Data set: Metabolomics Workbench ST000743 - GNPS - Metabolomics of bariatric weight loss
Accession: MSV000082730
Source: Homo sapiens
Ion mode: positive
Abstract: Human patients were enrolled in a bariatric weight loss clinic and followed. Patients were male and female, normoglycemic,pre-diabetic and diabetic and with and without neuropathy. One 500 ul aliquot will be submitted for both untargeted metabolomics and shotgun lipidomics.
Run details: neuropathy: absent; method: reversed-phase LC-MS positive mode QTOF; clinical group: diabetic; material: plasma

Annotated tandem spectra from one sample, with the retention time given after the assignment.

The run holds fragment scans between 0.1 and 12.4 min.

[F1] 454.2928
216.0582[13] | 239.2337[15] | 280.2418[10] | 282.2829[58] | 313.2748[626] (C19H37O3+ loss of C2H8NO4P) |
391.3516[42] | 393.2444[63] | 401.3429[36] | 413.2673[28] (C19H42O7P+ loss of C2H3N) | 419.3509[68] |
436.2845[214] (C21H43NO6P+ loss of H2O) | 437.3494[16] | 437.3786[10] | 454.2947[999] (C21H45NO7P+ (precursor))
What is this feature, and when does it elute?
[M+H]+ of LPE 16:0, C21H44NO7P (rule-based lipid annotation). Branching and the place of the chain on the backbone are not determined. RT = 101 s

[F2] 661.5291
125.0004[11] | 184.0733[524] (C5H15NO4P+) | 643.5171[15] | 659.4301[5] | 661.5308[999] (C36H74N2O6P+ (precursor))
Identity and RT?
Ion C36H74N2O6P+, likely [M+H]+ of C36H73N2O6P; structure open. Class: Sphingolipids. RT = 283 s

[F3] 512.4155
89.0598[55] (C4H9O2+) | 133.0860[117] (C6H13O3+) | 177.1129[59] (C8H17O4+) | 221.1396[21] (C10H21O5+) | 239.1483[17] |
265.1687[7] | 283.1779[22] | 327.2034[511] (C14H31O8+ loss of C12H27N) | 441.3783[12] | 459.3932[8] |
477.3957[22] | 495.3917[172] (C26H55O8+ loss of NH3) | 510.7921[9] | 512.4194[999] (C26H58NO8+ (precursor))
Which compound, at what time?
Ion C26H58NO8+, likely [M+NH4]+ of C26H54O8; structure open. Class: Organooxygen compounds. RT = 97 s.
Candidates for C26H54O8 [M+NH4]+, with the chance of each: Dodecylheptaglycol, CCCCCCCCCCCCOCCOCCOCCOCCOCCOCCOCCO 0.18; CCCCCCCCCCC(C)OCCOCCOCCOCCOCCOCCOCCO (in silico) 0.07; CCCCCCCC(CCCC)OCCOCCOCCOCCOCCOCCOCCO 0.06; not listed 0.69

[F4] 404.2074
69.0354[42] | 93.0703[52] (C7H9+) | 105.0703[493] (C8H9+) | 111.0439[24] | 119.0488[23] |
121.0650[373] (C8H9O+) | 129.0543[61] (C6H9O3+) | 147.0650[87] (C6H11O4+) | 263.0944[17] | 267.1234[233] (C14H19O5+ loss of C8H11NO) |
281.1032[52] (C14H17O6+ loss of C8H13N) | 369.1713[53] (C22H25O5+ loss of H2O + NH3) | 387.1818[999] (C22H27O6+ loss of NH3) | 404.2087[368] (C22H30NO6+ (precursor))
Annotation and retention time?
Ion C22H30NO6+, likely [M+NH4]+ of C22H26O6; structure open. RT = 29 s.
Candidates for C22H26O6 [M+NH4]+, with the chance of each: Cc1ccc(C2OC3COC(c4ccc(C)cc4)OC3C(C(O)CO)O2)cc1 0.47; Cc1cccc(C2OC3COC(c4cccc(C)c4)OC3C(C(O)CO)O2)c1 0.06; Cc1ccccc1C1OC2COC(c3ccccc3C)OC2C(C(O)CO)O1 0.05; Cc1ccc(C2OCC(C3OC(c4ccc(C)cc4)OC3C(O)CO)O2)cc1 0.04; not listed 0.38

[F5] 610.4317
151.0750[296] (C9H11O2+) | 175.0744[26] | 217.0849[14] | 417.3737[750] (C28H49O2+ loss of C6H11NO6) | 441.3685[45] |
482.3788[91] (C32H50O3+•) | 513.3982[16] | 557.3863[237] (C34H53O6+ loss of 2 H2O + NH3) | 557.4615[12] | 575.3937[13] |
575.4692[29] | 593.4075[57] (C34H57O8+ loss of NH3) | 593.4792[28] | 610.4331[999] (C34H60NO8+ (precursor))
Annotation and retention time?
Ion C34H60NO8+, likely [M+NH4]+ of C34H56O8; structure open. Class: Prenol lipids. RT = 180 s.
Candidates for C34H56O8 [M+NH4]+, with the chance of each: Cc1c(OC2OC(C(=O)O)C(O)C(O)C2O)cc2c(c1C)OC(C)(CCCC(C)CCCC(C)CCCC(C)C)CC2 (in silico) 0.19; not listed 0.81

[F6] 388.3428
57.0704[14] | 71.0858[18] | 83.0502[20] | 101.0600[62] (C5H9O2+) | 111.0441[120] (C6H7O2+) |
129.0542[450] (C6H9O3+) | 147.0649[134] (C6H11O4+) | 241.1799[142] | 259.1902[166] (C14H27O4+ loss of C8H19N) | 339.2955[13] |
371.2248[30] | 371.3150[999] (C22H43O4+ loss of NH3) | 388.3452[181] (C22H46NO4+ (precursor))
Annotation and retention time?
Ion formula C22H46NO4+; adduct and structure open. RT = 251 s

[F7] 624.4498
141.0186[10] | 165.0904[288] (C10H13O2+) | 429.3827[32] | 430.0174[11] | 431.3890[999] (C29H51O2+ loss of C6H11NO6) |
571.4669[11] | 588.4884[14] | 589.4087[10] | 606.4617[16] | 606.5173[27] |
607.4247[155] (C35H59O8+ loss of NH3) | 607.5339[10] | 624.4457[982] (C35H62NO8+ (precursor))
Identity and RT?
Ion C35H62NO8+, likely [M+NH4]+ of C35H58O8; structure open. Class: Prenol lipids. RT = 193 s.
Candidates for C35H58O8 [M+NH4]+, with the chance of each: Cc1c(C)c2c(c(C)c1OC1OC(C(=O)O)C(O)C(O)C1O)CCC(C)(CCCC(C)CCCC(C)CCCC(C)C)O2 (in silico) 0.23; not listed 0.77

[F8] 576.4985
95.0860[11] | 137.1322[11] | 209.1557[12] | 243.2109[11] | 279.2314[333] (C18H31O2+) |
305.2423[16] | 375.3273[17] | 389.3428[11] | 447.3432[29] | 449.3631[11] |
523.4500[45] (C36H59O2+ loss of 2 H2O + NH3) | 541.4632[150] (C36H61O3+ loss of H2O + NH3) | 559.4732[999] (C36H63O4+ loss of NH3) | 576.4963[787] (C36H66NO4+ (precursor))
Which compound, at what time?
Ion C36H66NO4+, likely [M+NH4]+ of C36H62O4; structure open. Class: Fatty Acyls. RT = 232 s

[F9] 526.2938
59.0621[10] | 104.1087[15] | 216.0663[10] | 227.1993[29] (C14H27O2+) | 337.2732[19] (C21H37O3+ loss of C6H8NO4P) |
343.2903[10] | 354.2809[21] (C24H36NO+ loss of C3H9O6P) | 385.2744[347] (C25H37O3+ loss of C2H8NO4P) | 467.2757[152] | 473.3584[14] |
491.3703[17] | 508.2824[114] (C27H43NO6P+ loss of H2O) | 509.3819[17] | 526.2956[999] (C27H45NO7P+ (precursor))
Identity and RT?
Lipid: LPE 22:6 (C27H44NO7P, [M+H]+). The chain is known only by its carbons and double bonds. RT = 78 s

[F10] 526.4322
89.0601[67] | 133.0856[140] | 177.1117[70] | 221.1370[20] | 223.0518[11] |
239.1484[18] | 283.1746[25] (C12H27O7+) | 309.1902[7] | 327.2023[589] (C14H31O8+ loss of C13H29N) | 453.1259[31] |
509.1847[67] | 509.4055[135] (C27H57O8+ loss of NH3) | 524.7648[7] | 526.4327[999] (C27H60NO8+ (precursor))
Identity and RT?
Ion C27H60NO8+, likely [M+NH4]+ of C27H56O8; structure open. Class: Organooxygen compounds. RT = 118 s

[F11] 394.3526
89.0603[155] | 107.0710[13] | 133.0858[175] | 151.0958[33] | 177.1111[60] |
195.1225[999] (C8H19O5+ loss of C13H29N) | 295.1956[39] | 353.2400[11] | 377.3276[902] (C21H45O5+ loss of NH3) | 394.3547[654] (C21H48NO5+ (precursor))
Which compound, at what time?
Ion C21H48NO5+, likely [M+NH4]+ of C21H44O5; structure open. Class: Organooxygen compounds. RT = 134 s.
Candidates for C21H44O5 [M+NH4]+, with the chance of each: 2-[2-[2-(2-tridecoxyethoxy)ethoxy]ethoxy]ethanol, CCCCCCCCCCCCCOCCOCCOCCOCCO 0.26; 2-[2-[2-[2-(11-methyldodecoxy)ethoxy]ethoxy]ethoxy]ethanol, CC(C)CCCCCCCCCCOCCOCCOCCOCCO 0.03; not listed 0.71

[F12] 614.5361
97.1011[23] | 179.1424[29] | 221.2267[22] | 225.1859[28] | 245.2261[130] (C18H29+) |
263.2368[308] (C18H31O+) | 281.2474[999] (C18H33O2+) | 299.2569[387] (C18H35O3+) | 317.2692[775] (C18H37O4+) | 543.4733[31] |
561.4856[137] (C36H65O4+ loss of 2 H2O + NH3) | 579.4987[379] (C36H67O5+ loss of H2O + NH3) | 597.5073[439] (C36H69O6+ loss of NH3) | 614.5350[442] (C36H72NO6+ (precursor))
Identity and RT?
Ion C36H72NO6+, likely [M+NH4]+ of C36H68O6; structure open. RT = 176 s

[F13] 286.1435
112.0745[16] | 115.0543[125] (C9H7+ loss of C8H13NO3) | 135.0436[116] (C8H7O2+ loss of C9H13NO) | 143.0482[89] (C10H7O+ loss of C7H13NO2) | 151.0986[11] |
159.0436[22] (C10H7O2+ loss of C7H13NO) | 171.0440[88] (C11H7O2+ loss of C6H13NO) | 173.0593[39] (C11H9O2+ (*C=CC=Cc1ccc2c(c1)OCO2)) | 201.0544[646] (C12H9O3+ (*C(=O)C=CC=Cc1ccc2c(c1)OCO2)) | 209.1152[30] |
251.1299[27] | 251.1979[21] | 269.2087[19] | 286.1446[999] (C17H20NO3+ (precursor))
Which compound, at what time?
Piperine, C17H19NO3, [M+H]+, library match (level 2). SMILES C1CCCCN1C(=O)C=CC=Cc1ccc2c(c1)OCO2. Class: Alkaloids and derivatives. RT = 36 s

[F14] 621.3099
215.1436[19] (C15H19O+) | 223.0521[62] (C11H12O3P+) | 241.0630[8] | 243.1743[8] | 271.2057[48] (C19H27O+) |
279.1152[62] | 297.1255[9] | 335.1786[65] | 397.0617[19] (C17H19O7P2+) | 433.1558[23] (C19H31O7P2+ loss of C14H20) |
453.1245[102] (C21H27O7P2+ loss of C12H24) | 509.1873[337] (C25H35O7P2+ loss of C8H16) | 565.2503[232] (C29H43O7P2+ loss of C4H8) | 621.3124[999] (C33H51O7P2+ (precursor))
Identity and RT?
Ion C33H51O7P2+, likely [M+H]+ of C33H50O7P2; structure open. RT = 287 s.
Candidates for C33H50O7P2 [M+H]+, with the chance of each: CC(C)(C)c1ccc(OP2OCC3(CO2)COP(=O)(Oc2ccc(C(C)(C)C)cc2C(C)(C)C)OC3)c(C(C)(C)C)c1 0.30; CC(C)(C)c1ccc(OP2(=O)OCC3(CO2)COP(=O)(c2ccc(C(C)(C)C)cc2C(C)(C)C)OC3)c(C(C)(C)C)c1 (in silico) 0.04; not listed 0.66

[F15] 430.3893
98.0962[9] (C6H12N+) | 156.1378[30] (C9H18NO+) | 174.1482[112] (C9H20NO2+) | 297.2787[116] (C19H37O2+ loss of C6H15NO2) | 395.3540[11] (C25H47O3+ loss of H2O + NH3) |
412.3787[9] (C25H50NO3+ loss of H2O) | 413.3626[15] (C25H49O4+ loss of NH3) | 430.3904[999] (C25H52NO4+ (precursor))
Identity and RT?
Ion formula C25H52NO4+; adduct and structure open. Class: Fatty Acyls. RT = 257 s

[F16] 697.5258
146.9813[9] | 474.4693[8] | 492.4813[6] | 514.4609[224] | 638.4543[402] (C34H66NNaO6P+ loss of C3H9N) |
695.3003[11] | 697.5272[999] (C37H75N2NaO6P+ (precursor))
What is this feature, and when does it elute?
[M+Na]+ of SM 32:1;O2, C37H75N2O6P. RT = 306 s

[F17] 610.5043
277.2151[104] (C18H29O2+) | 279.2317[265] (C18H31O2+) | 295.2284[72] (C18H31O3+) | 297.2407[35] | 313.2380[58] (C18H33O4+) |
389.3462[51] | 403.3585[163] (C27H47O2+) | 463.3497[39] | 521.4377[48] (C36H57O2+ loss of H11NO4) | 539.4463[60] (C36H59O3+ loss of H9NO3) |
557.4558[432] (C36H61O4+ loss of 2 H2O + NH3) | 575.4686[999] (C36H63O5+ loss of H2O + NH3) | 593.4776[918] (C36H65O6+ loss of NH3) | 610.5040[374] (C36H68NO6+ (precursor))
Which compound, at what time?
Ion C36H68NO6+, likely [M+NH4]+ of C36H64O6; structure open. RT = 137 s

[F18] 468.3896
89.0610[81] | 133.0858[139] | 177.1122[78] | 195.1214[16] | 221.1383[9] |
239.1491[24] | 283.1765[692] (C12H27O7+ loss of C12H27N) | 415.3326[24] | 433.3313[10] | 451.3641[268] (C24H51O7+ loss of NH3) |
468.3925[999] (C24H54NO7+ (precursor))
Annotation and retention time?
Ion C24H54NO7+, likely [M+NH4]+ of C24H50O7; structure open. RT = 97 s.
Candidates for C24H50O7 [M+NH4]+, with the chance of each: Hexaethylene glycol monododecyl ether, CCCCCCCCCCCCOCCOCCOCCOCCOCCOCCO 0.45; CCCCCCCCCCC(C)OCCOCCOCCOCCOCCOCCO (in silico) 0.04; CCCCCCCC(CCCC)OCCOCCOCCOCCOCCOCCO 0.03; not listed 0.48

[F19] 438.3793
89.0601[140] | 133.0857[249] | 151.0968[28] | 177.1120[82] | 195.1214[37] |
239.1494[999] (C10H23O6+ loss of C13H29N) | 421.3539[569] (C23H49O6+ loss of NH3) | 438.3813[882] (C23H52NO6+ (precursor))
Which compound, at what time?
Ion C23H52NO6+, likely [M+NH4]+ of C23H48O6; structure open. RT = 128 s.
Candidates for C23H48O6 [M+NH4]+, with the chance of each: 2-[2-[2-[2-(2-tridecoxyethoxy)ethoxy]ethoxy]ethoxy]ethanol, CCCCCCCCCCCCCOCCOCCOCCOCCOCCO 0.20; CCCCCCCCCCCC(C)OCCOCCOCCOCCOCCO (in silico) 0.08; CC(C)CC(C)CCCC(C)CCOCCOCCOCCOCCOCCO 0.03; not listed 0.69

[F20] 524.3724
60.0818[6] | 86.0969[18] (C5H12N+) | 104.1067[102] (C5H14NO+) | 124.9992[25] (C2H6O4P+) | 166.0615[9] |
184.0728[398] (C5H15NO4P+) | 258.1108[15] | 341.3053[37] (C21H41O3+ loss of C5H14NO4P) | 447.2886[15] | 506.3622[276] (C26H53NO6P+ loss of H2O) |
522.7017[26] | 524.3719[999] (C26H55NO7P+ (precursor))
Identity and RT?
Fragments are those of a lysophosphatidylcholine. Mass fits LPC 18:0, C26H54NO7P, as [M+H]+. RT = 141 s

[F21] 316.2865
83.0854[27] | 95.0865[30] | 109.1012[26] | 141.1287[35] | 189.1665[28] |
245.2264[105] (C18H29+ loss of H9NO3) | 253.2539[66] (C17H33O+ loss of CH5NO2) | 256.9649[31] | 263.2378[119] (C18H31O+ loss of 2 H2O + NH3) | 267.1960[28] |
281.2488[999] (C18H33O2+ loss of H2O + NH3) | 299.2246[29] | 299.2571[534] (C18H35O3+ loss of NH3) | 316.2869[149] (C18H38NO3+ (precursor))
What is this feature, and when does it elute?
Ion C18H38NO3+, likely [M+NH4]+ of C18H34O3; structure open. Class: Fatty Acyls. RT = 62 s.
Candidates for C18H34O3 [M+NH4]+, with the chance of each: 10-Oxooctadecanoic acid, CCCCCCCCC(=O)CCCCCCCCC(=O)O 0.19; FA 18:1+1O, CCCCCCCCC1OC1CCCCCCCC(=O)O 0.13; 9-Oxooctadecanoic acid, CCCCCCCCCC(=O)CCCCCCCC(=O)O 0.10; 8-oxo-octadecanoic acid, CCCCCCCCCCC(=O)CCCCCCC(=O)O 0.03; 12-Oxooctadecanoic acid, CCCCCCC(=O)CCCCCCCCCCC(=O)O 0.03; not listed 0.52

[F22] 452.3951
89.0601[114] | 133.0857[201] | 151.0959[25] | 177.1119[56] | 195.1222[29] |
239.1492[938] (C10H23O6+) | 417.3410[17] | 435.3708[476] (C24H51O6+ loss of NH3) | 452.3962[999] (C24H54NO6+ (precursor))
Which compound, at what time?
Ion C24H54NO6+, likely [M+NH4]+ of C24H50O6; structure open. Class: Organooxygen compounds. RT = 149 s.
Candidates for C24H50O6 [M+NH4]+, with the chance of each: CCCCCCCCCCCCCCOCCOCCOCCOCCOCCO 0.43; CCCCCCCCCCCCC(C)OCCOCCOCCOCCOCCO (in silico) 0.05; not listed 0.52

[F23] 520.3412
86.0972[10] | 104.1074[60] (C5H14NO+) | 124.9995[14] (C2H6O4P+) | 166.0625[5] | 184.0735[272] (C5H15NO4P+) |
258.1105[8] | 337.2739[11] (C21H37O3+ loss of C5H14NO4P) | 443.2569[7] | 461.2573[6] | 502.3305[132] (C26H49NO6P+ loss of H2O) |
502.3981[7] | 518.6886[11] | 520.3408[999] (C26H51NO7P+ (precursor))
Identity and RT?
[M+H]+ of LPC 18:2, C26H50NO7P (rule-based lipid annotation). RT = 88 s

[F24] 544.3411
86.0976[10] | 104.1076[62] (C5H14NO+) | 124.9992[13] (C2H6O4P+) | 184.0732[274] (C5H15NO4P+) | 258.1095[8] |
484.2480[6] | 485.2539[33] | 526.3310[140] (C28H49NO6P+ loss of H2O) | 542.6102[12] | 544.3403[999] (C28H51NO7P+ (precursor))
What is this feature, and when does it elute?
LPC 20:4, C28H50NO7P, [M+H]+; lysophosphatidylcholine by its class-specific fragments. RT = 80 s

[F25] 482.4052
89.0602[74] | 133.0855[115] | 177.1114[67] | 195.1228[16] | 239.1490[19] |
283.1758[558] (C12H27O7+ loss of C13H29N) | 429.3747[6] | 447.3766[10] | 465.3780[334] (C25H53O7+ loss of NH3) | 480.8783[6] |
482.4071[999] (C25H56NO7+ (precursor))
Annotation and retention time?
Ion C25H56NO7+, likely [M+NH4]+ of C25H52O7; structure open. RT = 128 s.
Candidates for C25H52O7 [M+NH4]+, with the chance of each: CCCCCCCCCCCCCOCCOCCOCCOCCOCCOCCO 0.22; CCCCCCCCCCCC(C)OCCOCCOCCOCCOCCOCCO (in silico) 0.10; not listed 0.68

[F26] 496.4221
89.0596[79] | 133.0854[137] | 177.1119[79] | 184.0722[18] | 195.1214[18] |
221.1391[8] | 239.1474[20] | 283.1758[669] (C12H27O7+) | 479.3937[242] (C26H55O7+ loss of NH3) | 496.4226[999] (C26H58NO7+ (precursor))
Identity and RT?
Ion C26H58NO7+, likely [M+NH4]+ of C26H54O7; structure open. Class: Organooxygen compounds. RT = 146 s.
Candidates for C26H54O7 [M+NH4]+, with the chance of each: 3,6,9,12,15,18-Hexaoxadotriacontan-1-ol, CCCCCCCCCCCCCCOCCOCCOCCOCCOCCOCCO 0.30; CCCCCCCCCCCCC(C)OCCOCCOCCOCCOCCOCCO (in silico) 0.07; not listed 0.63

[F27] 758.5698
59.0632[6] | 184.0728[126] (C5H15NO4P+) | 368.2387[6] (C27H30N+) | 698.3700[8] | 698.3980[13] |
699.3700[6] | 756.1437[13] | 758.5721[999] (C42H81NO8P+ (precursor))
Which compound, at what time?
Level 3: PC 34:2 | C42H80NO8P | [M+H]+. Sum composition; the individual chains are not resolved. RT = 250 s

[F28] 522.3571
86.0969[12] | 104.1071[77] (C5H14NO+) | 124.9992[20] (C2H6O4P+) | 166.0615[7] | 184.0729[341] (C5H15NO4P+) |
258.1093[12] | 339.2896[25] (C21H39O3+ loss of C5H14NO4P) | 445.2680[11] | 504.3460[200] (C26H51NO6P+ loss of H2O) | 520.6946[14] |
522.3564[999] (C26H53NO7P+ (precursor))
Which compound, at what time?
Fragments are those of a lysophosphatidylcholine. Mass fits LPC 18:1, C26H52NO7P, as [M+H]+. RT = 110 s
